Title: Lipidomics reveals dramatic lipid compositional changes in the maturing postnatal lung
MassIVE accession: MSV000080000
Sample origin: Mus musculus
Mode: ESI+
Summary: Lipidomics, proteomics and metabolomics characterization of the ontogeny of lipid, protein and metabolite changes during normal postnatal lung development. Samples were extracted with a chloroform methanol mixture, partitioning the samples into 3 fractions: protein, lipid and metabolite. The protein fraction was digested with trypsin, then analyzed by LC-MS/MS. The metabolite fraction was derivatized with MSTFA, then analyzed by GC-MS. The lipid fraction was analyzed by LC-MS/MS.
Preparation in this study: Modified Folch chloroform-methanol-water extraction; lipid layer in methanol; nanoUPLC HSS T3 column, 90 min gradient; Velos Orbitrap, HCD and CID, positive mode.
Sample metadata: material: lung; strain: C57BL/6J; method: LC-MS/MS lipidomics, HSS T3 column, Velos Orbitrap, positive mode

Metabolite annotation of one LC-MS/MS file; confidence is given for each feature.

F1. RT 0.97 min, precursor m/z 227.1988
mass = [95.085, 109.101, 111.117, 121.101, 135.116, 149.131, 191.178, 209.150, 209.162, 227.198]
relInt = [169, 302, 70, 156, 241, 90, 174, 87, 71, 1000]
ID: Ion formula C14H27O2+; adduct and structure open. Estimated probability 0.99.
Fragment ions: 95.085 = C7H11+; 109.101 = C8H13+; 111.117 = C8H15+; 121.101 = C9H13+; 149.131 = C11H17+; 191.178 = C14H23+; 227.198 = precursor

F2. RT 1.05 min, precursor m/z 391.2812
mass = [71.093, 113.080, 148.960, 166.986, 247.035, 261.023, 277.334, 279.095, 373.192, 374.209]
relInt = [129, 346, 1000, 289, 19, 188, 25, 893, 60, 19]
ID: No annotation.

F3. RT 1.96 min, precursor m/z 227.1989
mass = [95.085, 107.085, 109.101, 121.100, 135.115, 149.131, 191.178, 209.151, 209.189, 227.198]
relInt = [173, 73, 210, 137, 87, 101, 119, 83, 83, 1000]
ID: Ion formula C14H27O2+; adduct and structure open. Estimated probability 0.99.
Fragment ions: 95.085 = C7H11+; 107.085 = C8H11+; 109.101 = C8H13+; 121.100 = C9H13+; 149.131 = C11H17+; 191.178 = C14H23+; 209.189 = C14H25O+; 227.198 = precursor

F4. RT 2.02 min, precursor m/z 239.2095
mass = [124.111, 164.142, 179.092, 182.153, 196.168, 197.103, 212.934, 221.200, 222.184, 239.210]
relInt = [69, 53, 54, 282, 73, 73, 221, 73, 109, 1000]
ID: Ion formula C14H27N2O+; adduct and structure open. Estimated probability 0.95.
Fragment ions: 124.111 = C8H14N+; 164.142 = C11H18N+; 182.153 = C11H20NO+; 196.168 = C12H22NO+; 221.200 = C14H25N2+; 222.184 = C14H24NO+; 239.210 = precursor

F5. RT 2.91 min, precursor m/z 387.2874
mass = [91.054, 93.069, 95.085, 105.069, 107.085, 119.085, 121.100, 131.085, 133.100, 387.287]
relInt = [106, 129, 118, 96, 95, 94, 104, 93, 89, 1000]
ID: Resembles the [M+H]+ spectrum of a known compound (CC1=CC(=O)C(=O)C(C)CC(CO)C(C)CC2C=C(C)C2CC1, m/z 319.2268); the precursor differs by +C5H8. 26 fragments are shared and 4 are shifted. Likely C25H38O3, observed as [M+H]+. The formula is firmer than the structure.
Fragment ions: 91.054 = C7H7+; 93.069 = C7H9+; 95.085 = C7H11+; 105.069 = C8H9+; 107.085 = C8H11+; 119.085 = C9H11+; 121.100 = C9H13+; 131.085 = C10H11+; 133.100 = C10H13+; 387.287 = precursor

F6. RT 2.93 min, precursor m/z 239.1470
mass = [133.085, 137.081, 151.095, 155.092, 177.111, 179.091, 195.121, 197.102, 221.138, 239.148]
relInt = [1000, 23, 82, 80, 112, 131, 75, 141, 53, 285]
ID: Best structure, with high confidence: pentaethylene glycol, OCCOCCOCCOCCOCCO (C10H22O6, [M+H]+). Class: Organooxygen compounds. Estimated probability 0.90.
Fragment ions: 133.085 = C6H13O3+ (piece *CCOCCOCCO); 151.095 = C6H15O4+ (piece *OCCOCCOCCO); 177.111 = C8H17O4+ (piece *CCOCCOCCOCCO); 195.121 = C8H19O5+; 221.138 = C10H21O5+; 239.148 = precursor
Chance of each structure for C10H22O6 [M+H]+: pentaethylene glycol, OCCOCCOCCOCCOCCO, p=0.90; not listed, p=0.10

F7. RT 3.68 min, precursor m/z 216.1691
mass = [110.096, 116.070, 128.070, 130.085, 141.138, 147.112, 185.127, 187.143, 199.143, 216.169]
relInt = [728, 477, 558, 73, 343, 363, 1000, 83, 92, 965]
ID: C10H22N3O2+; most likely C10H21N3O2 as [M+H]+. No structure assigned. Class: Carboxylic acids and derivatives. Estimated probability 0.82.
Fragment ions: 110.096 = C7H12N+; 116.070 = C5H10NO2+; 128.070 = C6H10NO2+; 130.085 = C6H12NO2+; 141.138 = C8H17N2+; 147.112 = C6H15N2O2+; 185.127 = C9H17N2O2+; 187.143 = C9H19N2O2+; 199.143 = C10H19N2O2+; 216.169 = precursor

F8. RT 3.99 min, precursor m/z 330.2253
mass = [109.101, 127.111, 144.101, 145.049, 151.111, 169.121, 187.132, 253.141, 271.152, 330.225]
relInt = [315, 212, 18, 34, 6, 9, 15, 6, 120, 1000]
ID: Ion formula C17H32NO5+; adduct and structure open. Estimated probability 0.96.
Fragment ions: 109.101 = C8H13+; 127.111 = C8H15O+; 144.101 = C7H14NO2+; 145.049 = C6H9O4+; 187.132 = C10H19O3+; 271.152 = C14H23O5+; 330.225 = precursor

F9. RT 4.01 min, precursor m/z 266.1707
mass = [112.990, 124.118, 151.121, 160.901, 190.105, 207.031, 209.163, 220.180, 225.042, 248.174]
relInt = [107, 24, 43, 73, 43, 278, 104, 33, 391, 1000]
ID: Unassigned.

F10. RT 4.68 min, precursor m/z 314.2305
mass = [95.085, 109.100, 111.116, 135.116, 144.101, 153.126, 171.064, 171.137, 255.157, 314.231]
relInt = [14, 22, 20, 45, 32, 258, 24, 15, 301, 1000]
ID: Ion formula C17H32NO4+; adduct and structure open. Class: Fatty Acyls. Estimated probability 1.00.
Fragment ions: 95.085 = C7H11+; 109.100 = C8H13+; 111.116 = C8H15+; 135.116 = C10H15+; 144.101 = C7H14NO2+; 153.126 = C10H17O+; 171.064 = C8H11O4+; 171.137 = C10H19O2+; 255.157 = C14H23O4+; 314.231 = precursor

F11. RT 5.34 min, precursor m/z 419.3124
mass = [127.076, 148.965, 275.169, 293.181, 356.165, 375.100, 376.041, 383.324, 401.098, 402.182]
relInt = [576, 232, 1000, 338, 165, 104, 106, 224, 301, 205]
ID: No confident match or formula.

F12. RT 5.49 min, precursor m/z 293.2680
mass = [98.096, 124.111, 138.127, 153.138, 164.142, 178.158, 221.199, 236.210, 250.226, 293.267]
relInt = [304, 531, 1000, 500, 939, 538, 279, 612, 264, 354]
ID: C17H33N4+; most likely C17H32N4 as [M+H]+. No structure assigned. Estimated probability 0.95.
Fragment ions: 98.096 = C6H12N+; 124.111 = C8H14N+; 138.127 = C9H16N+; 153.138 = C9H17N2+; 164.142 = C11H18N+; 178.158 = C12H20N+; 221.199 = C14H25N2+; 236.210 = C14H26N3+; 250.226 = C15H28N3+; 293.267 = precursor

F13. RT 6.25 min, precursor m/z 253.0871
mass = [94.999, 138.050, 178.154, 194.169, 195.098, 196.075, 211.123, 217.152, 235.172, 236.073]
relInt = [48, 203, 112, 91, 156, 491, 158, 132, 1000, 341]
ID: No annotation.

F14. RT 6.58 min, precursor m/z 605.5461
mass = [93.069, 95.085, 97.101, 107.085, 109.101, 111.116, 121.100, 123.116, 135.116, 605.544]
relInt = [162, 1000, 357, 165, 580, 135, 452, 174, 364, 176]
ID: C39H73O4+; most likely C39H74O5 as [M+H-H2O]+. No structure assigned. Class: Glycerolipids. Estimated probability 0.90.
Fragment ions: 93.069 = C7H9+; 95.085 = C7H11+; 97.101 = C7H13+; 107.085 = C8H11+; 109.101 = C8H13+; 111.116 = C8H15+; 121.100 = C9H13+; 123.116 = C9H15+; 135.116 = C10H15+; 605.544 = precursor

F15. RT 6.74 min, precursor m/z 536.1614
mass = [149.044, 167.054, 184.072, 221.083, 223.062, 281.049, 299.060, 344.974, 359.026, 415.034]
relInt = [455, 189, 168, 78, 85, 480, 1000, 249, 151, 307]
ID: Unassigned.

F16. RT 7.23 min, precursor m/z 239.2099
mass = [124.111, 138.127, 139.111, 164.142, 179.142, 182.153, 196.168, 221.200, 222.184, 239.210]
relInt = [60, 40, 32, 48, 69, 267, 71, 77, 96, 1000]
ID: C14H27N2O+; most likely C14H26N2O as [M+H]+. No structure assigned. Estimated probability 0.72.
Fragment ions: 124.111 = C8H14N+; 138.127 = C9H16N+; 139.111 = C9H15O+; 164.142 = C11H18N+; 179.142 = C12H19O+; 182.153 = C11H20NO+; 196.168 = C12H22NO+; 221.200 = C14H25N2+; 222.184 = C14H24NO+; 239.210 = precursor

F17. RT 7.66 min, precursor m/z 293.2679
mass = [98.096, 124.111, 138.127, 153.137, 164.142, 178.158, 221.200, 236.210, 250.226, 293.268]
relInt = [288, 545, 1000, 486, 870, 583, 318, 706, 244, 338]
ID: C17H33N4+; most likely C17H32N4 as [M+H]+. No structure assigned. Estimated probability 0.95.
Fragment ions: 98.096 = C6H12N+; 124.111 = C8H14N+; 138.127 = C9H16N+; 153.137 = C9H17N2+; 164.142 = C11H18N+; 178.158 = C12H20N+; 221.200 = C14H25N2+; 236.210 = C14H26N3+; 250.226 = C15H28N3+; 293.268 = precursor

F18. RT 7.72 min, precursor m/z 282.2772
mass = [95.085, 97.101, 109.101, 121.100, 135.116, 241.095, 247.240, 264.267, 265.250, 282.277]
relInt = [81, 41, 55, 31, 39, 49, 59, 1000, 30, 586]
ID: C18H36NO+; most likely C18H35NO as [M+H]+. No structure assigned. Estimated probability 0.70.
Fragment ions: 95.085 = C7H11+; 97.101 = C7H13+; 109.101 = C8H13+; 247.240 = C18H31+; 264.267 = C18H34N+; 282.277 = precursor

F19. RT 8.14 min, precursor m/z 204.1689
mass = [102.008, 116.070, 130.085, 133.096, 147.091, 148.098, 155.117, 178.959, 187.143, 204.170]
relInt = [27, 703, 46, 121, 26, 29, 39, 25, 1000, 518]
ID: Ion formula C9H22N3O2+; adduct and structure open. Estimated probability 0.99.
Fragment ions: 116.070 = C5H10NO2+; 130.085 = C6H12NO2+; 133.096 = C5H13N2O2+; 187.143 = C9H19N2O2+; 204.170 = precursor
Chance of each structure for C9H21N3O2 [M+H]+: methyl N-[3-(4-aminobutylamino)propyl]carbamate, COC(=O)NCCCNCCCCN, p=0.10; NCCCNCCCCNC(=O)CO (in silico), p=0.03; methyl N-[4-(3-aminopropylamino)butyl]carbamate, COC(=O)NCCCCNCCCN (in silico), p=0.03; not listed, p=0.84

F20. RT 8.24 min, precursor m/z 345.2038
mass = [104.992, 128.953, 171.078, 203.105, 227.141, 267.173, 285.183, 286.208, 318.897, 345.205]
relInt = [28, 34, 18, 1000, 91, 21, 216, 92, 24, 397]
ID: C21H29O4+; most likely C21H28O4 as [M+H]+. No structure assigned. Class: Prenol lipids. Estimated probability 0.97.
Fragment ions: 203.105 = C13H15O2+; 227.141 = C16H19O+; 285.183 = C19H25O2+; 345.205 = precursor
Chance of each structure for C21H28O4 [M+H]+: Methyl 15-hydroxy-7-oxodehydroabietate, COC(=O)C1(C)CCCC2(C)c3ccc(C(C)(C)O)cc3C(=O)CC12, p=0.38; COC(=O)C1(C)CCCC2(C)c3cc(OC)c(C(C)=O)cc3CCC12, p=0.27; COC(=O)C1(C)CCCC2(C)c3cc(O)c(C(C)C)cc3C(=O)CC12, p=0.05; not listed, p=0.30

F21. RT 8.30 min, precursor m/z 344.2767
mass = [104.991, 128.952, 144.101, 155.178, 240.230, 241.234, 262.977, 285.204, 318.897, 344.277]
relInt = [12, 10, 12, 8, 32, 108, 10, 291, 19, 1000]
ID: Ion formula C19H38NO4+; adduct and structure open. Estimated probability 0.94.
Fragment ions: 144.101 = C7H14NO2+; 240.230 = C15H30NO+; 285.204 = C16H29O4+; 344.277 = precursor

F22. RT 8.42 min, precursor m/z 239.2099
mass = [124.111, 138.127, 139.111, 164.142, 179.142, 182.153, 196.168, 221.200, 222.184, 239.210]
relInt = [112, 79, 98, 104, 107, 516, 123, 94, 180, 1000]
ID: C14H27N2O+; most likely C14H26N2O as [M+H]+. No structure assigned. Estimated probability 0.71.
Fragment ions: 124.111 = C8H14N+; 138.127 = C9H16N+; 139.111 = C9H15O+; 164.142 = C11H18N+; 179.142 = C12H19O+; 182.153 = C11H20NO+; 196.168 = C12H22NO+; 221.200 = C14H25N2+; 222.184 = C14H24NO+; 239.210 = precursor

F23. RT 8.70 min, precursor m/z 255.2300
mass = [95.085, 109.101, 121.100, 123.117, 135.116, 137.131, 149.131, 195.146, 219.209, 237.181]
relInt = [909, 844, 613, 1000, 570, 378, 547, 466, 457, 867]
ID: Ion formula C16H31O2+; adduct and structure open. Estimated probability 1.00.
Fragment ions: 95.085 = C7H11+; 109.101 = C8H13+; 121.100 = C9H13+; 123.117 = C9H15+; 135.116 = C10H15+; 137.131 = C10H17+; 219.209 = C16H27+

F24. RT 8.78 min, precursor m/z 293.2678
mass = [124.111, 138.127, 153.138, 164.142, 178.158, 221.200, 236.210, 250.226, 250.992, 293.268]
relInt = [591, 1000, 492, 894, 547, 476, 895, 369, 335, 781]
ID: C17H33N4+; most likely C17H32N4 as [M+H]+. No structure assigned. Estimated probability 0.95.
Fragment ions: 124.111 = C8H14N+; 138.127 = C9H16N+; 153.138 = C9H17N2+; 164.142 = C11H18N+; 178.158 = C12H20N+; 221.200 = C14H25N2+; 236.210 = C14H26N3+; 250.226 = C15H28N3+; 293.268 = precursor

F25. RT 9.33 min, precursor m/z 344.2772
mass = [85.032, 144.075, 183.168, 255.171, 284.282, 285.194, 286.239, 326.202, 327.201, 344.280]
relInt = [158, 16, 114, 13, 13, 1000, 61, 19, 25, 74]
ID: Not annotated.

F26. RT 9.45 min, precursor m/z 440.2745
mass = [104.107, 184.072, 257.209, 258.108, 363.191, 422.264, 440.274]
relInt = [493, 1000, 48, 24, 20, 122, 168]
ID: Fragments are those of a lysophosphatidylcholine. Mass fits LPC 12:0, C20H42NO7P, as [M+H]+. Branching and the place of the chain on the backbone are not determined.
Fragment ions: 104.107 = C5H14NO+; 184.072 = C5H15NO4P+; 257.209 = C15H29O3+; 422.264 = C20H41NO6P+; 440.274 = precursor

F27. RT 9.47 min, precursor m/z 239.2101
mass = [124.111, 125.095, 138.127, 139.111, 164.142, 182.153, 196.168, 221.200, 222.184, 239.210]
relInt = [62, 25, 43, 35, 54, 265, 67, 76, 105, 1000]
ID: C14H27N2O+; most likely C14H26N2O as [M+H]+. No structure assigned. Estimated probability 0.72.
Fragment ions: 124.111 = C8H14N+; 125.095 = C8H13O+; 138.127 = C9H16N+; 139.111 = C9H15O+; 164.142 = C11H18N+; 182.153 = C11H20NO+; 196.168 = C12H22NO+; 221.200 = C14H25N2+; 222.184 = C14H24NO+; 239.210 = precursor

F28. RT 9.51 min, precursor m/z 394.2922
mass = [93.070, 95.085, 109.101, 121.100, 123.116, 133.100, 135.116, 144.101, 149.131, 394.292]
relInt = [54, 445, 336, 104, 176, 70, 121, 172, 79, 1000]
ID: Ion formula C23H40NO4+; adduct and structure open. Class: Fatty Acyls. Estimated probability 0.99.
Fragment ions: 93.070 = C7H9+; 95.085 = C7H11+; 109.101 = C8H13+; 121.100 = C9H13+; 123.116 = C9H15+; 133.100 = C10H13+; 135.116 = C10H15+; 144.101 = C7H14NO2+; 149.131 = C11H17+; 394.292 = precursor

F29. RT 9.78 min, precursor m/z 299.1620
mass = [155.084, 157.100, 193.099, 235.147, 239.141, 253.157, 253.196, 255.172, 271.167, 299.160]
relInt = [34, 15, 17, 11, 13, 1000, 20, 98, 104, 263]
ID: Ion formula C19H23O3+; adduct and structure open. Estimated probability 1.00.
Fragment ions: 253.157 = C18H21O+; 255.172 = C18H23O+; 271.167 = C18H23O2+; 299.160 = precursor

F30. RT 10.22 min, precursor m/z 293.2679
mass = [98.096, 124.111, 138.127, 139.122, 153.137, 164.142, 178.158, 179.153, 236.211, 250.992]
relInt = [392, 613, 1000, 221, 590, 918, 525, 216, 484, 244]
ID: C17H33N4+; most likely C17H32N4 as [M+H]+. No structure assigned. Estimated probability 0.95.
Fragment ions: 98.096 = C6H12N+; 124.111 = C8H14N+; 138.127 = C9H16N+; 139.122 = C8H15N2+; 153.137 = C9H17N2+; 164.142 = C11H18N+; 178.158 = C12H20N+; 179.153 = C11H19N2+; 236.211 = C14H26N3+
